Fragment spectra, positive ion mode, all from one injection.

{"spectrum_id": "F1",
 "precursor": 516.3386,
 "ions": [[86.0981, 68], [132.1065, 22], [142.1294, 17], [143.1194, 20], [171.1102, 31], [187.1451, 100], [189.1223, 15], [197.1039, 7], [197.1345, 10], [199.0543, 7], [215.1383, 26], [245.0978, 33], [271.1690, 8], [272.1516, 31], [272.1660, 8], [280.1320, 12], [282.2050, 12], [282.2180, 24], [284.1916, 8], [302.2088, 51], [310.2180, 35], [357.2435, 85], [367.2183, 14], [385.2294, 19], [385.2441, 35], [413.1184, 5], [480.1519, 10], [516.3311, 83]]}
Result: No annotation. tR 14.7 min.

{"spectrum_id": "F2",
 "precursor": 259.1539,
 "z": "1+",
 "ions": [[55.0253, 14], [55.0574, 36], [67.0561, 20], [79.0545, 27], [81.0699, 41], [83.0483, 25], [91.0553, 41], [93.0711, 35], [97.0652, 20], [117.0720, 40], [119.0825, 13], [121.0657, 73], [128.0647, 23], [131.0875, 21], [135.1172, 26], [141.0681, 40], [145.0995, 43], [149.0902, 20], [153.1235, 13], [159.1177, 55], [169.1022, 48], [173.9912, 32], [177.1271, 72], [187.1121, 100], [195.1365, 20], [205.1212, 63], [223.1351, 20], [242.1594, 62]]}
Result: Likely formula C13H22O5 ([M+H]+, ion C13H23O5+). tR 14.5 min.
Fragment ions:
205.1212 C13H17O2+ (3 H2O lost)
195.1365 C12H19O2+ (CH2O2 + H2O lost)
187.1121 C13H15O+ (H8O4 lost)
177.1271 C12H17O+ (CH6O4 lost)
169.1022 C13H13+ (H10O5 lost)
159.1177 C12H15+
135.1172 C10H15+
121.0657 C8H9O+
97.0652 C6H9O+
93.0711 C7H9+
91.0553 C7H7+
83.0483 C5H7O+
81.0699 C6H9+
79.0545 C6H7+
Structure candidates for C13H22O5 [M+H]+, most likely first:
O=C(O)CCCCCCCCC(=O)CCC(=O)O (in silico), p=0.12
7-oxotridecanedioic acid, O=C(O)CCCCCC(=O)CCCCCC(=O)O, p=0.04
none of these, p=0.84

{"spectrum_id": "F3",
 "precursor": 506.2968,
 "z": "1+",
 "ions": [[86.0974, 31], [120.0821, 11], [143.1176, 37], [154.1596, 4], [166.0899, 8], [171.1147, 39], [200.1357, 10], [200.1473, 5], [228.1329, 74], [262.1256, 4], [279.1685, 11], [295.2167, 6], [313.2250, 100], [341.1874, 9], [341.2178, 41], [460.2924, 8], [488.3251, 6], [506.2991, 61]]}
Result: Likely formula C25H39N5O6 ([M+H]+, ion C25H40N5O6+). Class: Polypeptides. tR 14.2 min.
Fragment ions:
506.2991 C25H40N5O6+ precursor
460.2924 C24H38N5O4+ (CH2O2 lost)
341.2178 C16H29N4O4+
341.1874 C20H25N2O3+
295.2167 C20H27N2+
228.1329 C10H18N3O3+
154.1596 C10H20N+
143.1176 C7H15N2O+
86.0974 C5H12N+

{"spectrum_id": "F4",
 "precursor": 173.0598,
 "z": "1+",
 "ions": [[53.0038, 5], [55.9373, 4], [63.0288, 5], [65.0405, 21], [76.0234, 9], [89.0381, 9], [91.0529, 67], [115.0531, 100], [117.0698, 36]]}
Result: Composition C11H9O2+; not identified further. This ion alone may not settle the call. tR 14.8 min.
Fragment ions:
117.0698 C9H9+ (C2O2 lost)
115.0531 C9H7+ (C2H2O2 lost)
89.0381 C7H5+ (C4H4O2 lost)

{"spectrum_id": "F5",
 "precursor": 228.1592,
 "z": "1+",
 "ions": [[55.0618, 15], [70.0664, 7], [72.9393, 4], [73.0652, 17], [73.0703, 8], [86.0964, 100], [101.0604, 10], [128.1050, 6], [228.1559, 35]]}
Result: Composition C12H22NO3+; not identified further. tR 14.5 min.
Fragment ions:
101.0604 C5H9O2+
86.0964 C5H12N+
73.0652 C4H9O+

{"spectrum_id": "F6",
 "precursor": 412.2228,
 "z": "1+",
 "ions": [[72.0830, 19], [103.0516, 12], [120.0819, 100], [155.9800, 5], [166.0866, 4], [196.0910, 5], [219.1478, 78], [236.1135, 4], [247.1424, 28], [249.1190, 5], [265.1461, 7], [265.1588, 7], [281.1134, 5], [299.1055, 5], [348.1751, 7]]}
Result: Likely formula C23H29N3O4 ([M+H]+, ion C23H30N3O4+). tR 14.5 min.
Fragment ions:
265.1588 C19H21O+
247.1424 C14H19N2O2+
219.1478 C13H19N2O+
166.0866 C9H12NO2+
120.0819 C8H10N+
Structure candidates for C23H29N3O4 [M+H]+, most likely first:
Val-Phe-Phe, CC(C)C(N)C(=O)NC(Cc1ccccc1)C(=O)NC(Cc1ccccc1)C(=O)O, p=0.30
Phe-Val-Phe, CC(C)C(NC(=O)C(N)Cc1ccccc1)C(=O)NC(Cc1ccccc1)C(=O)O, p=0.04
none of these, p=0.66

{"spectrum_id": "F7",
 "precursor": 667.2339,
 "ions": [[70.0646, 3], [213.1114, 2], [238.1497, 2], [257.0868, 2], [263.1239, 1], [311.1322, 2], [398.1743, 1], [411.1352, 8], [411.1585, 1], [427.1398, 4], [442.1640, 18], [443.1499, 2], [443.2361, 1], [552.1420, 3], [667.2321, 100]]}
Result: Unknown. tR 14.4 min.

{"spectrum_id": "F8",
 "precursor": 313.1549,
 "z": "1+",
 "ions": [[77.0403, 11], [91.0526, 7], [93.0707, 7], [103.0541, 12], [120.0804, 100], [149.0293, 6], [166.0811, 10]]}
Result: Phe-Phe, C18H20N2O3, [M+H]+, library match (level 2). SMILES c1ccccc1CC(N)C(=O)NC(Cc1ccccc1)C(=O)O. Class: Organic acids and derivatives > Carboxylic acids and derivatives. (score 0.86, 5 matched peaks). tR 14.8 min.
Fragment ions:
120.0804 C8H10N+ phenylalanine immonium
103.0541 C8H7+
93.0707 C7H9+

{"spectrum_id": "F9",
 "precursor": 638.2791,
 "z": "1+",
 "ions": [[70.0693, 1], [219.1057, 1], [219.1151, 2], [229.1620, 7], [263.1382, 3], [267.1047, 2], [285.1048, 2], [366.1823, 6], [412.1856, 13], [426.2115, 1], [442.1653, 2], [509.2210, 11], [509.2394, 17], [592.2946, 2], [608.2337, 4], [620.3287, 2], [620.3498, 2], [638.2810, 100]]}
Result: Likely formula C30H41N5O9 ([M+Na]+, ion C30H41N5NaO9+). Class: Polypeptides. This ion alone may not settle the call. tR 14.5 min.
Fragment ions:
638.2810 C30H41N5NaO9+ precursor
608.2337 C28H35N5NaO9+ (C2H6 lost)
229.1620 C8H22N4NaO2+
219.1057 C5H16N4NaO4+

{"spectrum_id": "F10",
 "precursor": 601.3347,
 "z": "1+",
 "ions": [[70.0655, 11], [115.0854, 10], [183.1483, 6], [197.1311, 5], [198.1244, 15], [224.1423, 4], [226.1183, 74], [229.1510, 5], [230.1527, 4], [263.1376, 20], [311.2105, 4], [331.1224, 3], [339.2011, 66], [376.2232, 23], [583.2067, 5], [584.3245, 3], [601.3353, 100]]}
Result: Likely formula C30H44N6O7 ([M+H]+, ion C30H45N6O7+). Class: Polypeptides. tR 14.6 min.
Fragment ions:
601.3353 C30H45N6O7+ precursor
376.2232 C20H30N3O4+
331.1224 C12H19N4O7+
226.1183 C10H16N3O3+
224.1423 C16H18N+
198.1244 C9H16N3O2+
197.1311 C15H17+
183.1483 C10H19N2O+
70.0655 C4H8N+

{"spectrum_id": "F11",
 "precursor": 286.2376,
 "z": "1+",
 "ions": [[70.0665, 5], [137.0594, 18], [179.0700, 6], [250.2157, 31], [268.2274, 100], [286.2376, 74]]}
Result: Likely formula C16H31NO3 ([M+H]+, ion C16H32NO3+). tR 14.4 min.
Fragment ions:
286.2376 C16H32NO3+ precursor
268.2274 C16H30NO2+ (H2O lost)
250.2157 C16H28NO+ (2 H2O lost)
137.0594 C8H9O2+
Structure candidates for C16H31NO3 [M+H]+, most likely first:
CC1NC(CCCCCCCCCC(=O)O)CCC1O (in silico), p=0.19
none of these, p=0.81

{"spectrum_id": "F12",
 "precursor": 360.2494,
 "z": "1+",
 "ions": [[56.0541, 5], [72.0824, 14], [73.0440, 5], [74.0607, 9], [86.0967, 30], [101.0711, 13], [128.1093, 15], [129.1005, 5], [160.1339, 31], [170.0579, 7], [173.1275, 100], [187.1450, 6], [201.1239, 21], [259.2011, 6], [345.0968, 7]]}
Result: Likely formula C17H33N3O5 ([M+H]+, ion C17H34N3O5+). Class: Polypeptides. tR 14.3 min.
Fragment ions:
259.2011 C13H27N2O3+
201.1239 C9H17N2O3+
187.1450 C9H19N2O2+
173.1275 C8H17N2O2+
160.1339 C8H18NO2+
101.0711 C4H9N2O+
86.0967 C5H12N+
74.0607 C3H8NO+

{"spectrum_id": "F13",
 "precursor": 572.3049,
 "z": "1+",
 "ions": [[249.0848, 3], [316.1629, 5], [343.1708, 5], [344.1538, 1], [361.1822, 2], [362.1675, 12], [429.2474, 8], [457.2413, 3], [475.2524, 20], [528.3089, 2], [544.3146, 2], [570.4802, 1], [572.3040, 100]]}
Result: Likely formula C27H43N5O7 ([M+Na]+, ion C27H43N5NaO7+). Class: Polypeptides. tR 14.4 min.
Fragment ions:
572.3040 C27H43N5NaO7+ precursor
544.3146 C26H43N5NaO6+ (CO lost)
344.1538 C11H23N5NaO6+

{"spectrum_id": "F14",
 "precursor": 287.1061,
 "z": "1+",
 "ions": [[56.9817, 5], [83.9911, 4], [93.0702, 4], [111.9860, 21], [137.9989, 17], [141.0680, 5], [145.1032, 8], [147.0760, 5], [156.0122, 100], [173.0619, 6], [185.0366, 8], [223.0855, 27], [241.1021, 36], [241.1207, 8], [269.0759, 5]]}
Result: Likely formula C12H18N2O4S ([M+H]+, ion C12H19N2O4S+). Class: Carboxylic acids and derivatives. tR 14.8 min.
Fragment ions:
241.1021 C11H17N2O2S+ (CH2O2 lost)
223.0855 C11H13NO4+•
185.0366 C7H9N2O2S+
173.0619 C8H13O2S+
156.0122 C6H6NO2S+
147.0760 C5H11N2O3+
111.9860 C4H2NOS+
93.0702 C7H9+
83.9911 C3H2NS+

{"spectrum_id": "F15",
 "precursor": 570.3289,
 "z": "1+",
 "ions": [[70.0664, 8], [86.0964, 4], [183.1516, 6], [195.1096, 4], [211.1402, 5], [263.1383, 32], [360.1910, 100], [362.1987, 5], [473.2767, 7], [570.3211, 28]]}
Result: Likely formula C30H43N5O6 ([M+H]+, ion C30H44N5O6+). Class: Polypeptides. tR 14.4 min.
Fragment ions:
473.2767 C25H37N4O5+ (C5H7NO lost)
360.1910 C19H26N3O4+
263.1383 C14H19N2O3+
211.1402 C6H19N4O4+
195.1096 C5H15N4O4+
86.0964 C5H12N+
Structure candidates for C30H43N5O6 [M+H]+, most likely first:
CC(C)CC(N)C(=O)N1CCCC1C(=O)N1CCCC1C(=O)N1CCCC1C(=O)NC(Cc1ccccc1)C(=O)O, p=0.24
CCC(C)C(NC(=O)C1CCCN1)C(=O)N1CCCC1C(=O)N1CCCC1C(=O)NC(Cc1ccccc1)C(=O)O (in silico), p=0.05
CCC(C)C(N)C(=O)N1CCCC1C(=O)N1CCCC1C(=O)N1CCCC1C(=O)NC(Cc1ccccc1)C(=O)O (in silico), p=0.03
none of these, p=0.68

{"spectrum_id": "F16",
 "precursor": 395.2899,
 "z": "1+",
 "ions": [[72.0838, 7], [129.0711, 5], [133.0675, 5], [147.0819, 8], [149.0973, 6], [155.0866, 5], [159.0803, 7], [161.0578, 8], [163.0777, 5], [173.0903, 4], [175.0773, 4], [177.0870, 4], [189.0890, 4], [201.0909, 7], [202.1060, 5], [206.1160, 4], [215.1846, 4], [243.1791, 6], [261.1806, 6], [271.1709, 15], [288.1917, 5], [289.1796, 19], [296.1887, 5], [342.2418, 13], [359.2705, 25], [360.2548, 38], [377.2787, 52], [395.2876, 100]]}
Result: Composition C22H39N2O4+; not identified further. tR 14.5 min.
Fragment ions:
395.2876 C22H39N2O4+ precursor
377.2787 C22H37N2O3+ (H2O lost)
360.2548 C22H34NO3+ (H2O + NH3 lost)
359.2705 C22H35N2O2+ (2 H2O lost)
342.2418 C22H32NO2+ (2 H2O + NH3 lost)
261.1806 C12H25N2O4+
202.1060 C9H16NO4+
201.0909 C13H13O2+
177.0870 C6H13N2O4+
159.0803 C11H11O+
155.0866 C12H11+
149.0973 C10H13O+
129.0711 C10H9+

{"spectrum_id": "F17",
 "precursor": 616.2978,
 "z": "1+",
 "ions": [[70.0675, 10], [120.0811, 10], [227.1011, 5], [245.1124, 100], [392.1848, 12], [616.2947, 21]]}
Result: Likely formula C30H41N5O9 ([M+H]+, ion C30H42N5O9+). Class: Polypeptides. tR 14.5 min.
Fragment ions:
616.2947 C30H42N5O9+ precursor
392.1848 C24H26NO4+
245.1124 C10H17N2O5+
120.0811 C8H10N+
Structure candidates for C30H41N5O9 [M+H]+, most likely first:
CCC(C)C(NC(=O)C1CCC(=O)N1)C(=O)NC(Cc1ccccc1)C(=O)N1CCCC1C(=O)NC(CCC(=O)O)C(=O)O (in silico), p=0.10
CC(C)CC(NC(=O)C1CCC(=O)N1)C(=O)NC(Cc1ccccc1)C(=O)N1CCCC1C(=O)NC(CCC(=O)O)C(=O)O (in silico), p=0.03
none of these, p=0.87

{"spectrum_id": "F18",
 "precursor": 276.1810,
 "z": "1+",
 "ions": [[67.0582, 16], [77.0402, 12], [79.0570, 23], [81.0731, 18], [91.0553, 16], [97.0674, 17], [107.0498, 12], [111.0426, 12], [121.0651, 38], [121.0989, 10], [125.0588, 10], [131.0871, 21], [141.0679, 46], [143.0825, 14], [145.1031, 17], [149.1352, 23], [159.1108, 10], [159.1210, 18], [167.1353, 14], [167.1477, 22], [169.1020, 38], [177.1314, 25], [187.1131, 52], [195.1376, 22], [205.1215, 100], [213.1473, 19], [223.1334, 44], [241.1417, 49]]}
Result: Composition C13H26NO5+; not identified further. tR 14.5 min.
Fragment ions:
241.1417 C13H21O4+ (H2O + NH3 lost)
223.1334 C13H19O3+ (2 H2O + NH3 lost)
213.1473 C12H21O3+ (CH5NO2 lost)
205.1215 C13H17O2+ (H9NO3 lost)
195.1376 C12H19O2+ (CH7NO3 lost)
187.1131 C13H15O+ (H11NO4 lost)
125.0588 C7H9O2+
121.0651 C8H9O+
107.0498 C7H7O+
91.0553 C7H7+

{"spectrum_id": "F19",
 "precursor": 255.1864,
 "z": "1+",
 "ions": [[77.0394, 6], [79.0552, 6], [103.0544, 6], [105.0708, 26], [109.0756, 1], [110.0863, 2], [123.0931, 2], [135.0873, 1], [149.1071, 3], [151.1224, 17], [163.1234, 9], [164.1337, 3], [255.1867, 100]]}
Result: Composition C17H23N2+; not identified further. tR 14.8 min.
Fragment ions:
255.1867 C17H23N2+ precursor
163.1234 C10H15N2+ (C7H8 lost)
151.1224 C9H15N2+
149.1071 C9H13N2+
109.0756 C6H9N2+
105.0708 C8H9+
103.0544 C8H7+
79.0552 C6H7+
77.0394 C6H5+

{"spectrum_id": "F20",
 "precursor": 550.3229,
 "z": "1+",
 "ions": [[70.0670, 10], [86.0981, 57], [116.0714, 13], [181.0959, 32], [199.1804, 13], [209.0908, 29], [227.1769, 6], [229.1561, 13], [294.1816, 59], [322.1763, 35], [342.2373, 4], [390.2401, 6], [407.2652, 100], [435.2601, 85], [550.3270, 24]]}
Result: Likely formula C27H43N5O7 ([M+H]+, ion C27H44N5O7+). Class: Polypeptides. tR 14.5 min.
Fragment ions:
550.3270 C27H44N5O7+ precursor
435.2601 C22H35N4O5+
407.2652 C21H35N4O4+
322.1763 C16H24N3O4+
294.1816 C15H24N3O3+
229.1561 C11H21N2O3+
227.1769 C12H23N2O2+
199.1804 C11H23N2O+
116.0714 C5H10NO2+
Structure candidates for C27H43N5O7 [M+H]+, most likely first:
CCC(C)C(NC(=O)C1CCCN1C(=O)C1CCC(=O)N1)C(=O)NC(C(=O)N1CCCC1C(=O)O)C(C)CC (in silico), p=0.11
none of these, p=0.89

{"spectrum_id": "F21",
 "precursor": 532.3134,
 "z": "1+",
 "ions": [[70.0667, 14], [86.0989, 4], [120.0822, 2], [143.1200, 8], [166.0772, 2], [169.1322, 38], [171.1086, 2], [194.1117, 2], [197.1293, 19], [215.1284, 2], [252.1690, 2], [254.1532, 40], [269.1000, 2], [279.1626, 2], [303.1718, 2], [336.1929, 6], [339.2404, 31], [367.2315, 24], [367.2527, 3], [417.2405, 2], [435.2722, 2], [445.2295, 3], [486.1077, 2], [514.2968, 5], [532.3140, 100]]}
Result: Likely formula C27H41N5O6 ([M+H]+, ion C27H42N5O6+). tR 14.3 min.
Fragment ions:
532.3140 C27H42N5O6+ precursor
417.2405 C23H33N2O5+
367.2527 C15H35N4O6+
367.2315 C18H31N4O4+
339.2404 C17H31N4O3+
336.1929 C17H26N3O4+
303.1718 C17H23N2O3+
254.1532 C17H20NO+
252.1690 C13H22N3O2+
197.1293 C10H17N2O2+
Structure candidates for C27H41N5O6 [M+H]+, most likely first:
CCC(C)C(NC(=O)CNC(=O)C(NC(=O)C1CCCN1)C(C)C)C(=O)NC(Cc1ccccc1)C(=O)O (in silico), p=0.07
CC(C)CC(NC(=O)CNC(=O)C(NC(=O)C1CCCN1)C(C)C)C(=O)NC(Cc1ccccc1)C(=O)O (in silico), p=0.04
none of these, p=0.89

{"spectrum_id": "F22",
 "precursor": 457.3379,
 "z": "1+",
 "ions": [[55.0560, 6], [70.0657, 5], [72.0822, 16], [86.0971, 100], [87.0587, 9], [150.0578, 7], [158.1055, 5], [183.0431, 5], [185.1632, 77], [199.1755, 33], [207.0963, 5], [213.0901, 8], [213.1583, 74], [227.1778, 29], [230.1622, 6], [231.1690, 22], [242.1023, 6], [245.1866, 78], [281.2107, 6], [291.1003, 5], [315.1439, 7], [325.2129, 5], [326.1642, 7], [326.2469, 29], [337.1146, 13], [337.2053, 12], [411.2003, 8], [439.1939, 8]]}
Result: Likely formula C23H44N4O5 ([M+H]+, ion C23H45N4O5+). tR 14.7 min.
Fragment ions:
326.2469 C22H32NO+
325.2129 C17H29N2O4+
281.2107 C17H29O3+
245.1866 C12H25N2O3+
242.1023 C11H16NO5+
231.1690 C11H23N2O3+
227.1778 C17H23+
213.1583 C11H21N2O2+
213.0901 C14H13O2+
207.0963 C7H15N2O5+
183.0431 C12H7O2+
86.0971 C5H12N+
70.0657 C4H8N+

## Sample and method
Source given for the study: vinegar
Acquired on: Agilent 5977B,  TripleTOF5600
This injection: material: commercial vinegar
Study: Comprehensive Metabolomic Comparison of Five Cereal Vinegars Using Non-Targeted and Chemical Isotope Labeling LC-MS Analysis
